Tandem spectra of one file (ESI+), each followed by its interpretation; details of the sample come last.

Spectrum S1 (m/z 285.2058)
{"peaks": [[95.0860, 63, "C7H11+"], [109.1015, 47, "C8H13+"], [123.0806, 46, "C8H11O+"], [133.1013, 56], [137.0961, 48, "C9H13O+"], [189.1637, 123, "C14H21+"], [199.1482, 88, "C15H19+"], [207.1743, 143, "C14H23O+"], [217.1587, 82, "C15H21O+"], [235.1692, 999, "C15H23O2+"], [253.1797, 106, "C15H25O3+"], [271.1902, 80]]}
Annotation?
Ion formula C16H29O4+; adduct and structure open. Possibly formed in the source. Elutes at 605 s.

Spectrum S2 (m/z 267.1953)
{"peaks": [[81.0705, 252, "C6H9+"], [83.0862, 109, "C6H11+"], [93.0704, 116, "C7H9+"], [95.0861, 356, "C7H11+"], [105.0704, 119, "C8H9+"], [107.0860, 146, "C8H11+"], [109.0652, 120, "C7H9O+"], [109.1015, 196, "C8H13+"], [119.0859, 124, "C9H11+"], [121.1015, 140], [123.0807, 107, "C8H11O+"], [123.1170, 115, "C9H15+"], [133.1013, 151], [147.1169, 118, "C11H15+"], [193.1225, 433, "C12H17O2+"], [235.1693, 214, "C15H23O2+"], [239.2006, 999, "C15H27O2+"], [267.1972, 294, "C16H27O3+ precursor"]]}
Best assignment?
Ion formula C16H27O3+; adduct and structure open. Possibly formed in the source. Elutes at 605 s.

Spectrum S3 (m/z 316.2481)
{"peaks": [[76.0400, 87], [81.0705, 144, "C6H9+"], [95.0497, 78, "C6H7O+"], [95.0861, 174, "C7H11+"], [107.0859, 98, "C8H11+"], [109.1016, 109, "C8H13+"], [121.1015, 101], [127.1120, 259, "C8H15O+"], [133.1013, 73], [135.1170, 70, "C10H15+"], [147.1171, 74, "C11H15+"], [203.1796, 120, "C15H23+"], [221.1537, 190, "C14H21O2+"], [239.1642, 323, "C14H23O3+"], [239.2007, 346, "C15H27O2+"], [249.1850, 127, "C16H25O2+"], [267.1956, 999, "C16H27O3+"], [281.2112, 92, "C17H29O3+"]]}
Best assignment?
Ion formula C17H34NO4+; adduct and structure open. Elutes at 605 s.

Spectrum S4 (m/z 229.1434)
{"peaks": [[81.0705, 62, "C6H9+"], [95.0861, 134, "C7H11+"], [99.0082, 999, "C4H3O3+"], [109.1017, 48, "C8H13+"], [117.0186, 245, "C4H5O4+"], [151.0390, 50]]}
What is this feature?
C12H21O4+; most likely C12H20O4 as [M+H]+. No structure assigned. Class: Fatty Acyls. Elutes at 606 s.
Candidates for C12H20O4 [M+H]+, with the chance of each: bis(2-methylpropyl) (E)-but-2-enedioate, CC(C)COC(=O)C=CC(=O)OCC(C)C, p=0.30 | Dibutyl maleate, CCCCOC(=O)C=CC(=O)OCCCC, p=0.29 | bis(2-methylpropyl) 2-methylidenepropanedioate, C=C(C(=O)OCC(C)C)C(=O)OCC(C)C, p=0.05 | none of these, p=0.36

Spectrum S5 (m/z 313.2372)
{"peaks": [[81.0705, 220, "C6H9+"], [93.0704, 134, "C7H9+"], [95.0861, 219, "C7H11+"], [107.0860, 127, "C8H11+"], [109.1016, 230, "C8H13+"], [119.0858, 84, "C9H11+"], [121.1015, 228], [123.1171, 106, "C9H15+"], [125.0964, 87, "C8H13O+"], [133.1014, 94], [135.1170, 204, "C10H15+"], [147.1169, 106, "C11H15+"], [149.1326, 84, "C11H17+"], [217.1953, 146], [231.2108, 104, "C17H27+"], [249.2213, 246], [277.2163, 999, "C18H29O2+"], [295.2281, 86, "C18H31O3+"]]}
Annotation?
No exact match. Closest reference: FA 18:2;O3 ([M+H-H2O]+ 311.2217), shifted by +2.0157 (+H2). Ion formula C18H33O4+. Probably two more hydrogens (a reduced form); the site is not known. Treat the relationship as a lead only. Elutes at 607 s.

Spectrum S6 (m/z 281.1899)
{"peaks": [[81.0705, 242, "C6H9+"], [95.0860, 231, "C7H11+"], [105.0703, 461, "C8H9+"], [109.1015, 226, "C8H13+"], [119.0858, 560, "C9H11+"], [128.0622, 271, "C10H8+•"], [131.0857, 235, "C10H11+"], [133.1013, 487], [143.0856, 663, "C11H11+"], [156.0934, 301, "C12H12+•"], [157.1012, 311, "C12H13+"], [159.0805, 411, "C11H11O+"], [161.0961, 312, "C11H13O+"], [171.1168, 500, "C13H15+"], [197.1325, 236, "C15H17+"], [223.1482, 234, "C17H19+"], [263.1788, 235], [281.1897, 999, "C20H25O+ precursor"]]}
What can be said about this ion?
Ion formula C20H25O+; adduct and structure open. Elutes at 607 s.

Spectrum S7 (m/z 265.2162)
{"peaks": [[79.0549, 46, "C6H7+"], [81.0706, 119, "C6H9+"], [93.0704, 90, "C7H9+"], [95.0861, 149, "C7H11+"], [97.0654, 86, "C6H9O+"], [107.0860, 87, "C8H11+"], [109.1015, 100, "C8H13+"], [119.0859, 52, "C9H11+"], [121.1014, 97], [123.1171, 46, "C9H15+"], [133.1012, 54], [135.1171, 72, "C10H15+"], [145.1013, 50], [147.1171, 61, "C11H15+"], [173.1326, 51], [229.1950, 46, "C17H25+"], [247.2056, 50, "C17H27O+"], [265.2162, 999, "C17H29O2+ precursor"]]}
Identity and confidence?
Ion formula C17H29O2+; adduct and structure open. Elutes at 608 s.

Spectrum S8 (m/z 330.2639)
{"peaks": [[81.0705, 469, "C6H9+"], [85.0654, 282, "C5H9O+"], [88.0762, 287], [95.0860, 439, "C7H11+"], [109.1016, 374, "C8H13+"], [111.0808, 394, "C7H11O+"], [121.1014, 491], [123.1171, 351, "C9H15+"], [125.0963, 285, "C8H13O+"], [135.1169, 355, "C10H15+"], [217.1951, 999, "C16H25+"], [235.2056, 274, "C16H27O+"], [263.2005, 562, "C17H27O2+"], [267.2316, 235], [277.2162, 339, "C18H29O2+"], [281.2108, 325], [295.2268, 711, "C18H31O3+"], [312.3258, 276]]}
Which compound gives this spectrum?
Ion formula C18H36NO4+; adduct and structure open. Elutes at 609 s.

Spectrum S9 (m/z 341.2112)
{"peaks": [[81.0705, 923, "C6H9+"], [83.0861, 450, "C6H11+"], [93.0705, 629, "C7H9+"], [95.0861, 999, "C7H11+"], [97.1016, 391, "C7H13+"], [107.0858, 626, "C8H11+"], [109.1015, 633, "C8H13+"], [121.1013, 722], [133.1014, 553], [135.1169, 519, "C10H15+"], [149.1328, 411, "C11H17+"], [159.0806, 656, "C11H11O+"], [171.1167, 422, "C13H15+"], [197.1328, 463, "C15H17+"], [257.1537, 517, "C17H21O2+"], [281.1906, 423, "C20H25O+"], [305.2479, 553], [341.2111, 883, "C22H29O3+ precursor"]]}
Annotation?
Ion formula C22H29O3+; adduct and structure open. Elutes at 609 s.

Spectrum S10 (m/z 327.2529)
{"peaks": [[79.0550, 110, "C6H7+"], [81.0705, 322, "C6H9+"], [93.0704, 187, "C7H9+"], [95.0861, 422, "C7H11+"], [97.1016, 102, "C7H13+"], [105.0703, 142, "C8H9+"], [107.0859, 182, "C8H11+"], [109.0652, 102, "C7H9O+"], [109.1016, 309, "C8H13+"], [119.0858, 154, "C9H11+"], [121.1014, 232], [123.1171, 111, "C9H15+"], [133.1013, 163], [135.1171, 183, "C10H15+"], [149.1325, 105, "C11H17+"], [291.2320, 826, "C19H31O2+"], [296.2956, 123], [309.2427, 999, "C19H33O3+"]]}
Annotation?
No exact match. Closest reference: FA 18:2;O3 ([M+H-H2O]+ 311.2217), shifted by +16.0313 (+CH4). That gives C19H35O4+. The scaffold is a hypothesis. Elutes at 611 s.

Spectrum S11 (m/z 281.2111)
{"peaks": [[81.0705, 756, "C6H9+"], [93.0704, 516, "C7H9+"], [95.0860, 866, "C7H11+"], [105.0703, 721, "C8H9+"], [107.0859, 556, "C8H11+"], [109.1015, 652, "C8H13+"], [119.0858, 938, "C9H11+"], [121.1014, 437], [133.1013, 956], [143.0856, 999, "C11H11+"], [147.1169, 406, "C11H15+"], [156.0934, 460], [157.1012, 505], [161.0961, 433], [171.1168, 819], [239.2005, 464, "C15H27O2+"], [263.2012, 491, "C17H27O2+"], [281.2130, 516, "C17H29O3+ precursor"]]}
Identity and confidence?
Ion formula C17H29O3+; adduct and structure open. Elutes at 611 s.

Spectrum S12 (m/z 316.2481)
{"peaks": [[81.0705, 163, "C6H9+"], [83.0861, 72, "C6H11+"], [95.0860, 228, "C7H11+"], [99.0082, 79, "C4H3O3+"], [99.0810, 108, "C6H11O+"], [109.1016, 147, "C8H13+"], [123.1172, 84, "C9H15+"], [127.1121, 121, "C8H15O+"], [133.1015, 83], [151.1119, 182, "C10H15O+"], [221.1901, 105, "C15H25O+"], [239.2006, 251, "C15H27O2+"], [249.1849, 336, "C16H25O2+"], [263.2002, 72], [267.1956, 999, "C16H27O3+"], [281.2110, 218, "C17H29O3+"], [281.2455, 130], [298.3111, 107]]}
Identity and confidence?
C17H34NO4+; most likely C17H30O4 as [M+NH4]+. No structure assigned. Elutes at 612 s.

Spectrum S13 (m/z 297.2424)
{"peaks": [[81.0705, 192, "C6H9+"], [83.0862, 78, "C6H11+"], [85.0654, 54, "C5H9O+"], [93.0704, 104, "C7H9+"], [95.0861, 258, "C7H11+"], [97.0653, 64, "C6H9O+"], [107.0859, 114, "C8H11+"], [109.1015, 201, "C8H13+"], [111.0807, 58, "C7H11O+"], [121.1013, 105], [123.1171, 64, "C9H15+"], [133.1015, 62], [135.1169, 86, "C10H15+"], [147.1167, 56, "C11H15+"], [149.1326, 80, "C11H17+"], [261.2211, 52, "C18H29O+"], [265.1808, 52], [279.2318, 999, "C18H31O2+"]]}
What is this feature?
Ion formula C18H33O3+; adduct and structure open. Elutes at 612 s.

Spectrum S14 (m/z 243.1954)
{"peaks": [[81.0705, 317, "C6H9+"], [83.0861, 364, "C6H11+"], [93.0703, 83, "C7H9+"], [95.0860, 671, "C7H11+"], [97.1016, 94, "C7H13+"], [101.0965, 45, "C6H13O+"], [109.1015, 515, "C8H13+"], [111.0808, 72, "C7H11O+"], [119.0857, 66, "C9H11+"], [123.1170, 121, "C9H15+"], [133.1012, 69], [135.1169, 128], [147.1169, 62, "C11H15+"], [165.1638, 248, "C12H21+"], [175.1481, 243, "C13H19+"], [183.1744, 68, "C12H23O+"], [211.1691, 97, "C13H23O2+"], [229.1798, 999, "C13H25O3+"]]}
What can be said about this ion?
C14H27O3+; most likely C14H26O3 as [M+H]+. No structure assigned. Elutes at 613 s.
Candidates for C14H26O3 [M+H]+, with the chance of each: methyl 11-oxotridecanoate, CCC(=O)CCCCCCCCCC(=O)OC, p=0.14 | none of these, p=0.86

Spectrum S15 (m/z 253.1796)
{"peaks": [[79.0549, 211, "C6H7+"], [81.0705, 785, "C6H9+"], [83.0861, 415, "C6H11+"], [91.0547, 264, "C7H7+"], [93.0704, 504, "C7H9+"], [95.0860, 999, "C7H11+"], [97.1016, 294, "C7H13+"], [105.0702, 196, "C8H9+"], [107.0859, 373, "C8H11+"], [109.1015, 652, "C8H13+"], [119.0858, 407, "C9H11+"], [121.1014, 410], [123.1171, 300, "C9H15+"], [133.1013, 711], [135.1169, 242, "C10H15+"], [147.1168, 223, "C11H15+"], [189.1638, 488, "C14H21+"], [235.1691, 217, "C15H23O2+"]]}
Which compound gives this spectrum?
Ion formula C15H25O3+; adduct and structure open. Elutes at 615 s.

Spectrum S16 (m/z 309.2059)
{"peaks": [[83.0861, 117, "C6H11+"], [85.0289, 303, "C4H5O2+"], [87.0446, 138, "C4H7O2+"], [115.0392, 999, "C5H7O3+"], [133.1012, 229], [137.0597, 233, "C8H9O2+"], [147.1168, 118, "C11H15+"], [151.1117, 110, "C10H15O+"], [153.0545, 117, "C8H9O3+"], [165.0546, 314, "C9H9O3+"], [175.1117, 292, "C12H15O+"], [179.1066, 204, "C11H15O2+"], [193.1223, 650, "C12H17O2+"], [197.0808, 114, "C10H13O4+"], [221.1172, 671, "C13H17O3+"], [249.1847, 215, "C16H25O2+"], [253.1432, 254, "C14H21O4+"], [281.2110, 405]]}
What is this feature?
Ion formula C18H29O4+; adduct and structure open. Elutes at 616 s.

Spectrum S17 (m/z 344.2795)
{"peaks": [[81.0705, 330, "C6H9+"], [83.0862, 105, "C6H11+"], [93.0704, 114, "C7H9+"], [95.0860, 467, "C7H11+"], [107.0859, 113, "C8H11+"], [109.1015, 370, "C8H13+"], [121.1014, 254], [123.1171, 138, "C9H15+"], [135.1169, 999, "C10H15+"], [137.1326, 96, "C10H17+"], [149.1325, 557, "C11H17+"], [153.1274, 88, "C10H17O+"], [231.2107, 355, "C17H27+"], [249.2213, 421, "C17H29O+"], [277.2161, 213, "C18H29O2+"], [291.2322, 151, "C19H31O2+"], [295.2266, 248], [309.2438, 147, "C19H33O3+"]]}
What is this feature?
Ion formula C19H38NO4+; adduct and structure open. Elutes at 619 s.

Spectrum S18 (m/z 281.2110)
{"peaks": [[81.0705, 422, "C6H9+"], [83.0862, 159, "C6H11+"], [93.0705, 236, "C7H9+"], [95.0861, 646, "C7H11+"], [107.0859, 236, "C8H11+"], [109.1015, 382, "C8H13+"], [119.0858, 199, "C9H11+"], [121.1015, 380], [123.1170, 163, "C9H15+"], [133.1013, 231], [135.1170, 252, "C10H15+"], [147.1169, 208, "C11H15+"], [161.1328, 145, "C12H17+"], [203.1797, 213, "C15H23+"], [221.1904, 163, "C15H25O+"], [249.1851, 999, "C16H25O2+"], [253.2163, 580, "C16H29O2+"], [281.2129, 903, "C17H29O3+ precursor"]]}
Which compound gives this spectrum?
Ion formula C17H29O3+; adduct and structure open. Class: Fatty Acyls. Elutes at 619 s.

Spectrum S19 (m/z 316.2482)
{"peaks": [[88.0762, 498], [106.0866, 999], [203.1795, 47, "C15H23+"], [221.1900, 111, "C15H25O+"], [249.1849, 464, "C16H25O2+"], [253.2162, 57, "C16H29O2+"], [255.2318, 224, "C16H31O2+"], [267.1954, 76, "C16H27O3+"], [281.2113, 64, "C17H29O3+"], [285.2059, 63]]}
Best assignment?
Ion formula C17H34NO4+; adduct and structure open. Elutes at 621 s.

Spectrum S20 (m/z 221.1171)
{"peaks": [[81.0705, 47, "C6H9+"], [95.0861, 53, "C7H11+"], [105.0703, 60, "C8H9+"], [107.0858, 43, "C8H11+"], [109.1015, 41, "C8H13+"], [133.1014, 82], [137.0598, 225, "C8H9O2+"], [147.1167, 52, "C11H15+"], [151.1115, 51, "C10H15O+"], [161.0962, 992, "C11H13O+"], [165.0548, 905, "C9H9O3+"], [175.1118, 230, "C12H15O+"], [179.1068, 611, "C11H15O2+"], [193.1223, 103, "C12H17O2+"], [203.1066, 175, "C13H15O2+"], [203.1797, 44], [221.1171, 999, "C13H17O3+ precursor"]]}
What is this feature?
Ion formula C13H17O3+; adduct and structure open. Elutes at 621 s.

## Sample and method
Source given for the study: environmental samples
Instrument: Q Exactive
Preparation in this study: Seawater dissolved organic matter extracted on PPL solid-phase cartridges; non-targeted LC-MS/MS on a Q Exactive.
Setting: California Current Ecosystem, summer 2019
Extract: PPL solid-phase extraction
Material: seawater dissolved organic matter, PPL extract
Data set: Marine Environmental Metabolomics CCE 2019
